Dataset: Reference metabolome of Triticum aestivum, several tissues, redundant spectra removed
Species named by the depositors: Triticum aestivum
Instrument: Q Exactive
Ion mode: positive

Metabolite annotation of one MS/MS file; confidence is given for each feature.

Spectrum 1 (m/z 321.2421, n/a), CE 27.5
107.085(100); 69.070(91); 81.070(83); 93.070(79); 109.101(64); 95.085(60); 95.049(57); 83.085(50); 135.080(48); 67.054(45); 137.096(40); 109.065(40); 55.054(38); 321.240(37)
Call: The ion is C20H33O3+. Estimated probability 1.00.
Peaks: m/z 321.240 precursor; m/z 137.096 C9H13O+; m/z 135.080 C9H11O+; m/z 109.101 C8H13+; m/z 109.065 C7H9O+; m/z 107.085 C8H11+; m/z 95.085 C7H11+; m/z 95.049 C6H7O+; m/z 93.070 C7H9+; m/z 83.085 C6H11+; m/z 81.070 C6H9+; m/z 69.070 C5H9+; m/z 67.054 C5H7+; m/z 55.054 C4H7+

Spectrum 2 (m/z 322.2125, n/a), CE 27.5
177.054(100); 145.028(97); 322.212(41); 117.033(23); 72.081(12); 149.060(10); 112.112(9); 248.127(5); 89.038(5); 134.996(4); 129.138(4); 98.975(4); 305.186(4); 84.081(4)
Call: Ion C17H28N3O3+, likely [M+H]+ of C17H27N3O3; structure open. Class: Phenols. Estimated probability 0.97.
Possible structures for C17H27N3O3 [M+H]+ (probability): COc1cc(C=CC(=O)NCCCCNCCCN)ccc1O: 0.30; COc1cc(C=CC(=O)NCCCNCCCCN)ccc1O (in silico): 0.07; something else: 0.63
Peaks: m/z 322.212 precursor; m/z 248.127 C14H18NO3+ (C3H10N2 lost); m/z 177.054 C10H9O3+; m/z 149.060 C9H9O2+; m/z 145.028 C9H5O2+; m/z 129.138 C7H17N2+; m/z 117.033 C8H5O+; m/z 112.112 C7H14N+; m/z 89.038 C7H5+; m/z 72.081 C4H10N+

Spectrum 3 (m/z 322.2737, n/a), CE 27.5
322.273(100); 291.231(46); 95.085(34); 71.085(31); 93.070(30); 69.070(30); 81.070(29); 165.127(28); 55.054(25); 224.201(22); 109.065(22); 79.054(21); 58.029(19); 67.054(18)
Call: The ion is C20H36NO2+. Estimated probability 1.00.
Peaks: m/z 322.273 precursor; m/z 291.231 C19H31O2+ (CH5N lost); m/z 224.201 C14H26NO+ (C6H10O lost); m/z 165.127 C11H17O+; m/z 109.065 C7H9O+; m/z 95.085 C7H11+; m/z 93.070 C7H9+; m/z 81.070 C6H9+; m/z 79.054 C6H7+; m/z 71.085 C5H11+; m/z 69.070 C5H9+; m/z 67.054 C5H7+; m/z 58.029 C2H4NO+; m/z 55.054 C4H7+

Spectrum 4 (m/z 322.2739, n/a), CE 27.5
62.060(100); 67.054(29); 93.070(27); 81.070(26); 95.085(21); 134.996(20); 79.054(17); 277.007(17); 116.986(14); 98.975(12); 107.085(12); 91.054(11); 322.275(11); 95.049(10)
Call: [M+H]+ of NAE 18:3, C20H35NO2 (rule-based lipid annotation).
Peaks: m/z 322.275 precursor; m/z 107.085 C8H11+; m/z 95.085 C7H11+; m/z 95.049 C6H7O+; m/z 93.070 C7H9+; m/z 91.054 C7H7+; m/z 81.070 C6H9+; m/z 79.054 C6H7+; m/z 67.054 C5H7+; m/z 62.060 C2H8NO+

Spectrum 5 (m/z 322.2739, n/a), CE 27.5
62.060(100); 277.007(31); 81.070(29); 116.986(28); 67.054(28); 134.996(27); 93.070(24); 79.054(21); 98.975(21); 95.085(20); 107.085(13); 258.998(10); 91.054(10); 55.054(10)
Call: Fragments are those of a N-acylethanolamine. Mass fits NAE 18:3, C20H35NO2, as [M+H]+.
Peaks: m/z 107.085 C8H11+; m/z 95.085 C7H11+; m/z 93.070 C7H9+; m/z 91.054 C7H7+; m/z 81.070 C6H9+; m/z 79.054 C6H7+; m/z 67.054 C5H7+; m/z 62.060 C2H8NO+; m/z 55.054 C4H7+

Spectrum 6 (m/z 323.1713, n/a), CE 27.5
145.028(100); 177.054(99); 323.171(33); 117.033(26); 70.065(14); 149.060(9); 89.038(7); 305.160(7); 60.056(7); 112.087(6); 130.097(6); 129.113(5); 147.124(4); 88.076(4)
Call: Ion C15H23N4O4+, likely [M+H]+ of C15H22N4O4; structure open. Class: Cinnamic acids and derivatives. Estimated probability 0.95.
Possible structures for C15H22N4O4 [M+H]+ (probability): COc1cc(C=CC(=O)NCCC(O)CNC(=N)N)ccc1O (in silico): 0.11; COc1cc(C=CC(=O)NCC(O)CCNC(=N)N)ccc1O (in silico): 0.03; something else: 0.86
Peaks: m/z 323.171 precursor; m/z 305.160 C15H21N4O3+ (H2O lost); m/z 177.054 C10H9O3+; m/z 149.060 C9H9O2+; m/z 147.124 C5H15N4O+; m/z 145.028 C9H5O2+; m/z 130.097 C5H12N3O+; m/z 129.113 C5H13N4+; m/z 117.033 C8H5O+; m/z 112.087 C5H10N3+; m/z 89.038 C7H5+; m/z 88.076 C4H10NO+; m/z 70.065 C4H8N+

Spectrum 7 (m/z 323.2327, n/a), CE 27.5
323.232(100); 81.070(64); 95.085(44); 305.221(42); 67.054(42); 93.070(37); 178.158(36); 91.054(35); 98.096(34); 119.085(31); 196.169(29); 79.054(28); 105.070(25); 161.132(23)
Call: Ion C18H31N2O3+, likely [M+H]+ of C18H30N2O3; structure open. Estimated probability 0.82.
Peaks: m/z 323.232 precursor; m/z 305.221 C18H29N2O2+ (H2O lost); m/z 196.169 C12H22NO+; m/z 178.158 C12H20N+; m/z 161.132 C12H17+; m/z 119.085 C9H11+; m/z 105.070 C8H9+; m/z 98.096 C6H12N+; m/z 95.085 C7H11+; m/z 93.070 C7H9+; m/z 91.054 C7H7+; m/z 81.070 C6H9+; m/z 79.054 C6H7+; m/z 67.054 C5H7+

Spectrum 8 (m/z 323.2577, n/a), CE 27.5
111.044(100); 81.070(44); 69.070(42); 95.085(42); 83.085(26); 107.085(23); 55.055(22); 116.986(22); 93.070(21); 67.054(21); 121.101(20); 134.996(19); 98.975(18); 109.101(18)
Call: Ion C20H35O3+, likely [M+H]+ of C20H34O3; structure open. Estimated probability 0.75.
Peaks: m/z 121.101 C9H13+; m/z 111.044 C6H7O2+; m/z 109.101 C8H13+; m/z 107.085 C8H11+; m/z 95.085 C7H11+; m/z 93.070 C7H9+; m/z 83.085 C6H11+; m/z 81.070 C6H9+; m/z 69.070 C5H9+; m/z 67.054 C5H7+; m/z 55.055 C4H7+

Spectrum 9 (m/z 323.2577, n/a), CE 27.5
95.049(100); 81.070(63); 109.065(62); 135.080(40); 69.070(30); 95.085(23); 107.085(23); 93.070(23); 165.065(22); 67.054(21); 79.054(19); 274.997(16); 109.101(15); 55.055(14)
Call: The ion is C20H35O3+. Estimated probability 1.00.
Peaks: m/z 135.080 C9H11O+; m/z 109.101 C8H13+; m/z 109.065 C7H9O+; m/z 107.085 C8H11+; m/z 95.085 C7H11+; m/z 95.049 C6H7O+; m/z 93.070 C7H9+; m/z 81.070 C6H9+; m/z 79.054 C6H7+; m/z 69.070 C5H9+; m/z 67.054 C5H7+; m/z 55.055 C4H7+

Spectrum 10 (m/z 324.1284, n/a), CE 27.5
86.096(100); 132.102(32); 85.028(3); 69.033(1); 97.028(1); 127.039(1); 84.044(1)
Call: Level 4: C12H22NO9+.
Peaks: m/z 132.102 C6H14NO2+; m/z 86.096 C5H12N+

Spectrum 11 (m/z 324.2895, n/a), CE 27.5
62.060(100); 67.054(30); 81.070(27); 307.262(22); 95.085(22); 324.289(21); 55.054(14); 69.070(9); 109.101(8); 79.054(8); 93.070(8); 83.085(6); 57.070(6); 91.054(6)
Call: [M+H]+ of NAE 18:2, C20H37NO2. Estimated probability 0.93.
Peaks: m/z 324.289 precursor; m/z 307.262 C20H35O2+ (NH3 lost); m/z 109.101 C8H13+; m/z 95.085 C7H11+; m/z 93.070 C7H9+; m/z 91.054 C7H7+; m/z 83.085 C6H11+; m/z 81.070 C6H9+; m/z 79.054 C6H7+; m/z 69.070 C5H9+; m/z 67.054 C5H7+; m/z 62.060 C2H8NO+; m/z 57.070 C4H9+; m/z 55.054 C4H7+

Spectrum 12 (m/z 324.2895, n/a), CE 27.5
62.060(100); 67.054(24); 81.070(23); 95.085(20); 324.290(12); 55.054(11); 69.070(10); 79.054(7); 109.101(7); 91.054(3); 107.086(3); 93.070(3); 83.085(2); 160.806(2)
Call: [M+H]+ of NAE 18:2, C20H37NO2. Estimated probability 0.99.
Peaks: m/z 324.290 precursor; m/z 109.101 C8H13+; m/z 95.085 C7H11+; m/z 81.070 C6H9+; m/z 79.054 C6H7+; m/z 69.070 C5H9+; m/z 67.054 C5H7+; m/z 62.060 C2H8NO+; m/z 55.054 C4H7+

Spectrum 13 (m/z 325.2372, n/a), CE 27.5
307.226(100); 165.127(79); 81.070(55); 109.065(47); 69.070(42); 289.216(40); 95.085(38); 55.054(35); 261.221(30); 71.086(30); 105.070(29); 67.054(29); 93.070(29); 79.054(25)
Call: Ion C19H33O4+, likely [M+H]+ of C19H32O4; structure open. Estimated probability 0.75.
Peaks: m/z 307.226 C19H31O3+ (H2O lost); m/z 289.216 C19H29O2+ (2 H2O lost); m/z 261.221 C18H29O+ (CH2O2 + H2O lost); m/z 165.127 C11H17O+; m/z 109.065 C7H9O+; m/z 105.070 C8H9+; m/z 95.085 C7H11+; m/z 93.070 C7H9+; m/z 81.070 C6H9+; m/z 79.054 C6H7+; m/z 71.086 C5H11+; m/z 69.070 C5H9+; m/z 67.054 C5H7+; m/z 55.054 C4H7+

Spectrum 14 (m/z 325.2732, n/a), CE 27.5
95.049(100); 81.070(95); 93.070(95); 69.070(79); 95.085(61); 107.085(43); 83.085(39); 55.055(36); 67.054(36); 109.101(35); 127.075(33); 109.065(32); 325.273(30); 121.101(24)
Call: The ion is C20H37O3+. Estimated probability 1.00.
Peaks: m/z 325.273 precursor; m/z 127.075 C7H11O2+; m/z 121.101 C9H13+; m/z 109.101 C8H13+; m/z 109.065 C7H9O+; m/z 107.085 C8H11+; m/z 95.085 C7H11+; m/z 95.049 C6H7O+; m/z 93.070 C7H9+; m/z 83.085 C6H11+; m/z 81.070 C6H9+; m/z 69.070 C5H9+; m/z 67.054 C5H7+; m/z 55.055 C4H7+

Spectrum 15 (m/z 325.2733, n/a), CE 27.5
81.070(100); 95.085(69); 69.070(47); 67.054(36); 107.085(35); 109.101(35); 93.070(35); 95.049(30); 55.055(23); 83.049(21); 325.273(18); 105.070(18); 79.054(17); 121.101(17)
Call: The ion is C20H37O3+. Estimated probability 1.00.
Peaks: m/z 325.273 precursor; m/z 121.101 C9H13+; m/z 109.101 C8H13+; m/z 107.085 C8H11+; m/z 105.070 C8H9+; m/z 95.085 C7H11+; m/z 95.049 C6H7O+; m/z 93.070 C7H9+; m/z 83.049 C5H7O+; m/z 81.070 C6H9+; m/z 79.054 C6H7+; m/z 69.070 C5H9+; m/z 67.054 C5H7+; m/z 55.055 C4H7+

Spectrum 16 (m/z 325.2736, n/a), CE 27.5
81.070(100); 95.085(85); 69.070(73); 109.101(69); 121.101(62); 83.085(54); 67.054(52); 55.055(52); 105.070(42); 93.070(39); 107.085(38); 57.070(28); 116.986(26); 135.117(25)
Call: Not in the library, but it fragments like FA 18:2 offset by +44.0262 = +C2H4O. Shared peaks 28, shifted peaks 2. Ion C20H37O3+, neutral C20H36O3. The scaffold is a hypothesis.
Peaks: m/z 135.117 C10H15+; m/z 121.101 C9H13+; m/z 109.101 C8H13+; m/z 107.085 C8H11+; m/z 105.070 C8H9+; m/z 95.085 C7H11+; m/z 93.070 C7H9+; m/z 83.085 C6H11+; m/z 81.070 C6H9+; m/z 69.070 C5H9+; m/z 67.054 C5H7+; m/z 57.070 C4H9+; m/z 55.055 C4H7+

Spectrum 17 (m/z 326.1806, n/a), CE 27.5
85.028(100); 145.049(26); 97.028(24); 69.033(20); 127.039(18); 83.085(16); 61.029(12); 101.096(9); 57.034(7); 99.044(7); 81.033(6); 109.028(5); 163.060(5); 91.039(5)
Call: Ion C13H28NO8+, likely [M+NH4]+ of C13H24O8; structure open. Class: Fatty Acyls. Estimated probability 0.96.
Peaks: m/z 163.060 C6H11O5+; m/z 145.049 C6H9O4+; m/z 127.039 C6H7O3+; m/z 109.028 C6H5O2+; m/z 101.096 C6H13O+; m/z 99.044 C5H7O2+; m/z 97.028 C5H5O2+; m/z 91.039 C3H7O3+; m/z 85.028 C4H5O2+; m/z 83.085 C6H11+; m/z 81.033 C5H5O+; m/z 69.033 C4H5O+; m/z 61.029 C2H5O2+; m/z 57.034 C3H5O+

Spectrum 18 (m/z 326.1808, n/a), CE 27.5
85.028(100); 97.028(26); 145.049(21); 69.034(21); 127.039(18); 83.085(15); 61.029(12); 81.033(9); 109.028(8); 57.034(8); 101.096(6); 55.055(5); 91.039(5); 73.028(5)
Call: Ion C13H28NO8+, likely [M+NH4]+ of C13H24O8; structure open. Class: Fatty Acyls. Estimated probability 0.95.
Peaks: m/z 145.049 C6H9O4+; m/z 127.039 C6H7O3+; m/z 109.028 C6H5O2+; m/z 101.096 C6H13O+; m/z 97.028 C5H5O2+; m/z 91.039 C3H7O3+; m/z 85.028 C4H5O2+; m/z 83.085 C6H11+; m/z 81.033 C5H5O+; m/z 73.028 C3H5O2+; m/z 69.034 C4H5O+; m/z 61.029 C2H5O2+; m/z 57.034 C3H5O+; m/z 55.055 C4H7+

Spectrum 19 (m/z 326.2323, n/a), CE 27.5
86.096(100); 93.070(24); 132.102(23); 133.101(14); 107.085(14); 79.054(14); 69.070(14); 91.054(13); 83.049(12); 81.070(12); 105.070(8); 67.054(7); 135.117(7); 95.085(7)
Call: Ion C18H32NO4+, likely [M+H]+ of C18H31NO4; structure open. Class: Carboxylic acids and derivatives. Estimated probability 0.70.
Possible structures for C18H31NO4 [M+H]+ (probability): N-<9,10-dihydrojasmonoyl>-(S)-isoleucine, CCCCCC1C(=O)CCC1CC(=O)NC(C(=O)O)C(C)CC: 0.21; something else: 0.79
Peaks: m/z 135.117 C10H15+; m/z 133.101 C10H13+; m/z 132.102 C6H14NO2+; m/z 107.085 C8H11+; m/z 105.070 C8H9+; m/z 95.085 C7H11+; m/z 93.070 C7H9+; m/z 91.054 C7H7+; m/z 86.096 C5H12N+; m/z 83.049 C5H7O+; m/z 81.070 C6H9+; m/z 79.054 C6H7+; m/z 69.070 C5H9+; m/z 67.054 C5H7+

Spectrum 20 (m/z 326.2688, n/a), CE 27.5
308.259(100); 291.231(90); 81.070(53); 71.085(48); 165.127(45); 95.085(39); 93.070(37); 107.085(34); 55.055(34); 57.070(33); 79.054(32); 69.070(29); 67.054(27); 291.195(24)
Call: The ion is C19H36NO3+. Estimated probability 1.00.
Peaks: m/z 308.259 C19H34NO2+ (H2O lost); m/z 291.231 C19H31O2+ (H2O + NH3 lost); m/z 165.127 C11H17O+; m/z 107.085 C8H11+; m/z 95.085 C7H11+; m/z 93.070 C7H9+; m/z 81.070 C6H9+; m/z 79.054 C6H7+; m/z 71.085 C5H11+; m/z 69.070 C5H9+; m/z 67.054 C5H7+; m/z 57.070 C4H9+; m/z 55.055 C4H7+

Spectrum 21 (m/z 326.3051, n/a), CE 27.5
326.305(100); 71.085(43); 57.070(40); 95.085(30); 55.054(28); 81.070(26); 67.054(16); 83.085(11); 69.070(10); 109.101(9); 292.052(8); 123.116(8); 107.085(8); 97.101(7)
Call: The ion is C20H40NO2+. Estimated probability 0.99.
Peaks: m/z 326.305 precursor; m/z 123.116 C9H15+; m/z 109.101 C8H13+; m/z 107.085 C8H11+; m/z 97.101 C7H13+; m/z 95.085 C7H11+; m/z 83.085 C6H11+; m/z 81.070 C6H9+; m/z 71.085 C5H11+; m/z 69.070 C5H9+; m/z 67.054 C5H7+; m/z 57.070 C4H9+; m/z 55.054 C4H7+

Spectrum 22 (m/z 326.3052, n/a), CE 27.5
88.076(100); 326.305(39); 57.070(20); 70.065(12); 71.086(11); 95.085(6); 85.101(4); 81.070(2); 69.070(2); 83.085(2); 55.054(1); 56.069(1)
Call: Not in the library, but it fragments like Palmitoylethanolamide (CCCCCCCCCCCCCCCC(=O)NCCO) offset by +26.0157 = +C2H2. (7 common, 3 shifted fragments) So [M+H]+ of C20H39NO2. Reads as C2H2 more (two carbons and a double bond).
Peaks: m/z 326.305 precursor; m/z 95.085 C7H11+; m/z 88.076 C4H10NO+; m/z 85.101 C6H13+; m/z 83.085 C6H11+; m/z 81.070 C6H9+; m/z 71.086 C5H11+; m/z 70.065 C4H8N+; m/z 69.070 C5H9+; m/z 57.070 C4H9+; m/z 55.054 C4H7+

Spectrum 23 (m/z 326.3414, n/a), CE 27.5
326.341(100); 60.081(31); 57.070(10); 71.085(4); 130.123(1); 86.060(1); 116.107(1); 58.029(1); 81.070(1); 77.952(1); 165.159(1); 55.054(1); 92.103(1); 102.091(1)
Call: The ion is C21H44NO+. Estimated probability 1.00.
Peaks: m/z 326.341 precursor; m/z 130.123 C7H16NO+; m/z 116.107 C6H14NO+; m/z 86.060 C4H8NO+; m/z 71.085 C5H11+; m/z 60.081 C3H10N+; m/z 57.070 C4H9+

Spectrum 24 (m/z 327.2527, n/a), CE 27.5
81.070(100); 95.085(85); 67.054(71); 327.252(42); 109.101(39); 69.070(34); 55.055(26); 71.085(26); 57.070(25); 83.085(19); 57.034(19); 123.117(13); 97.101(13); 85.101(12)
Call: The ion is C19H35O4+. Estimated probability 1.00.
Peaks: m/z 327.252 precursor; m/z 123.117 C9H15+; m/z 109.101 C8H13+; m/z 97.101 C7H13+; m/z 95.085 C7H11+; m/z 85.101 C6H13+; m/z 83.085 C6H11+; m/z 81.070 C6H9+; m/z 71.085 C5H11+; m/z 69.070 C5H9+; m/z 67.054 C5H7+; m/z 57.070 C4H9+; m/z 57.034 C3H5O+; m/z 55.055 C4H7+

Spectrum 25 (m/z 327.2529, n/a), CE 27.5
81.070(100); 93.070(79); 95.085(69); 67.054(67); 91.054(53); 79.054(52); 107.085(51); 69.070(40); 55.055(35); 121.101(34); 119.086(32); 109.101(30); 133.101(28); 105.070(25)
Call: Ion C19H35O4+, likely [M+H]+ of C19H34O4; structure open. Class: Fatty Acyls. Estimated probability 0.80.
Peaks: m/z 133.101 C10H13+; m/z 121.101 C9H13+; m/z 119.086 C9H11+; m/z 109.101 C8H13+; m/z 107.085 C8H11+; m/z 105.070 C8H9+; m/z 95.085 C7H11+; m/z 93.070 C7H9+; m/z 91.054 C7H7+; m/z 81.070 C6H9+; m/z 79.054 C6H7+; m/z 69.070 C5H9+; m/z 67.054 C5H7+; m/z 55.055 C4H7+

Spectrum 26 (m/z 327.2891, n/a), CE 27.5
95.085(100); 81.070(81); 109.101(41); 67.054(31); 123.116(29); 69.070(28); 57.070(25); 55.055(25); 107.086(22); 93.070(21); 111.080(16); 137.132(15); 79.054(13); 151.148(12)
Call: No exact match. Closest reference: MG 18:1 ([M+H-H2O]+ 339.2894), shifted by -12.0000 (-C). 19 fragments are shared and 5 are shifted. That gives C20H39O3+. The formula is firmer than the structure.
Peaks: m/z 151.148 C11H19+; m/z 137.132 C10H17+; m/z 123.116 C9H15+; m/z 111.080 C7H11O+; m/z 109.101 C8H13+; m/z 107.086 C8H11+; m/z 95.085 C7H11+; m/z 93.070 C7H9+; m/z 81.070 C6H9+; m/z 79.054 C6H7+; m/z 69.070 C5H9+; m/z 67.054 C5H7+; m/z 57.070 C4H9+; m/z 55.055 C4H7+

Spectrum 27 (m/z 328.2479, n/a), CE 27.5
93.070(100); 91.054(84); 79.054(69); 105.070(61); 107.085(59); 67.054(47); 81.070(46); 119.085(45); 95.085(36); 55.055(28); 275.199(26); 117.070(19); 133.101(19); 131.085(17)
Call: Ion C18H34NO4+, likely [M+NH4]+ of C18H30O4; structure open. Estimated probability 0.98.
Peaks: m/z 275.199 C18H27O2+ (2 H2O + NH3 lost); m/z 133.101 C10H13+; m/z 131.085 C10H11+; m/z 119.085 C9H11+; m/z 117.070 C9H9+; m/z 107.085 C8H11+; m/z 105.070 C8H9+; m/z 95.085 C7H11+; m/z 93.070 C7H9+; m/z 91.054 C7H7+; m/z 81.070 C6H9+; m/z 79.054 C6H7+; m/z 67.054 C5H7+; m/z 55.055 C4H7+

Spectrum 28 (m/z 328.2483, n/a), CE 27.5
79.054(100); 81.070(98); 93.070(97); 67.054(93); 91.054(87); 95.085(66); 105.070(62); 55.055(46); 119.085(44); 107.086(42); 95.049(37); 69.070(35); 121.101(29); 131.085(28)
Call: Ion C18H34NO4+, likely [M+NH4]+ of C18H30O4; structure open. Estimated probability 0.94.
Peaks: m/z 131.085 C10H11+; m/z 121.101 C9H13+; m/z 119.085 C9H11+; m/z 107.086 C8H11+; m/z 105.070 C8H9+; m/z 95.085 C7H11+; m/z 95.049 C6H7O+; m/z 93.070 C7H9+; m/z 91.054 C7H7+; m/z 81.070 C6H9+; m/z 79.054 C6H7+; m/z 69.070 C5H9+; m/z 67.054 C5H7+; m/z 55.055 C4H7+

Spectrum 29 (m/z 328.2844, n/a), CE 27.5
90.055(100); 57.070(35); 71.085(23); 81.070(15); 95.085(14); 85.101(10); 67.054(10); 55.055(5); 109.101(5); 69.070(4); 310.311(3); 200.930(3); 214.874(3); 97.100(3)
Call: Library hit: Ala-C16:0; C19H37NO3; [M+H]+; CCCCCCCCCCCCCCCC(=O)NC(C)C(=O)O. Branching and double-bond position are not determined by this spectrum.
Peaks: m/z 109.101 C8H13+; m/z 97.100 C7H13+; m/z 95.085 C7H11+; m/z 90.055 C3H8NO2+; m/z 85.101 C6H13+; m/z 81.070 C6H9+; m/z 71.085 C5H11+; m/z 69.070 C5H9+; m/z 67.054 C5H7+; m/z 57.070 C4H9+; m/z 55.055 C4H7+

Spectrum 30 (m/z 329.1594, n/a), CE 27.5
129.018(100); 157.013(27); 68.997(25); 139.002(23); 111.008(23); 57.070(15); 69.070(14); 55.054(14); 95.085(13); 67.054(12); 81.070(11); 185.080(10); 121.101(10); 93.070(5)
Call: The ion is C16H25O7+. Class: Carboxylic acids and derivatives. Estimated probability 0.99.
Possible structures for C16H26O8 [M+H-H2O]+ (probability): CCCCCCCCOC(=O)CC(O)(CC(=O)OC(C)=O)C(=O)O: 0.10; CCCCOC(=O)CC(O)(CC(=O)OCCCC)C(=O)OC(C)=O: 0.09; CCCCOC(=O)CC(O)(CC(=O)OC(C)=O)C(=O)OCCCC: 0.09; 3-acetyloxycarbonyl-3-hydroxy-5-octoxy-5-oxopentanoic acid, CCCCCCCCOC(=O)CC(O)(CC(=O)O)C(=O)OC(C)=O: 0.05; CCCCC(CC)COC(=O)CC(O)(CC(=O)OC(C)=O)C(=O)O: 0.05; something else: 0.62
Peaks: m/z 185.080 C9H13O4+; m/z 157.013 C6H5O5+; m/z 129.018 C5H5O4+; m/z 121.101 C9H13+; m/z 111.008 C5H3O3+; m/z 95.085 C7H11+; m/z 93.070 C7H9+; m/z 81.070 C6H9+; m/z 69.070 C5H9+; m/z 68.997 C3HO2+; m/z 67.054 C5H7+; m/z 57.070 C4H9+; m/z 55.054 C4H7+

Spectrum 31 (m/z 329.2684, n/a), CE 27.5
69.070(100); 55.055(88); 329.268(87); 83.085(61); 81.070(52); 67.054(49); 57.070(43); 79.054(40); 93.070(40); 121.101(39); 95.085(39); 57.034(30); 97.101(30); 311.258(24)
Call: [M+H]+ of MG 16:1, C19H36O4. Estimated probability 0.96.
Peaks: m/z 329.268 precursor; m/z 311.258 C19H35O3+ (H2O lost); m/z 121.101 C9H13+; m/z 97.101 C7H13+; m/z 95.085 C7H11+; m/z 93.070 C7H9+; m/z 83.085 C6H11+; m/z 81.070 C6H9+; m/z 79.054 C6H7+; m/z 69.070 C5H9+; m/z 67.054 C5H7+; m/z 57.070 C4H9+; m/z 57.034 C3H5O+; m/z 55.055 C4H7+

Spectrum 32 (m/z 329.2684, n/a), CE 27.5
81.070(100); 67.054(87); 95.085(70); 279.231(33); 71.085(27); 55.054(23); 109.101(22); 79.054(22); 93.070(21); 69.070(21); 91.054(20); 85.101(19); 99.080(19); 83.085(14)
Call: Ion C19H37O4+, likely [M+H]+ of C19H36O4; structure open. Estimated probability 0.84.
Peaks: m/z 279.231 C18H31O2+ (CH6O2 lost); m/z 109.101 C8H13+; m/z 99.080 C6H11O+; m/z 95.085 C7H11+; m/z 93.070 C7H9+; m/z 91.054 C7H7+; m/z 85.101 C6H13+; m/z 83.085 C6H11+; m/z 81.070 C6H9+; m/z 79.054 C6H7+; m/z 71.085 C5H11+; m/z 69.070 C5H9+; m/z 67.054 C5H7+; m/z 55.054 C4H7+

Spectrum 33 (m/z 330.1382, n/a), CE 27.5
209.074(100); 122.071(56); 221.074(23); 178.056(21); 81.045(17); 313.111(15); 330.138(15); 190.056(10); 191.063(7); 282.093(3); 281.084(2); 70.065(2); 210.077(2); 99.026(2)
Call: Level 4: C16H19N5OS | [M+H]+.
Peaks: m/z 330.138 precursor; m/z 313.111 C16H17N4OS+ (NH3 lost); m/z 221.074 C11H13N2OS+; m/z 209.074 C10H13N2OS+; m/z 191.063 C10H11N2S+; m/z 190.056 C10H10N2S+•; m/z 178.056 C9H10N2S+•; m/z 122.071 C6H8N3+; m/z 81.045 C4H5N2+
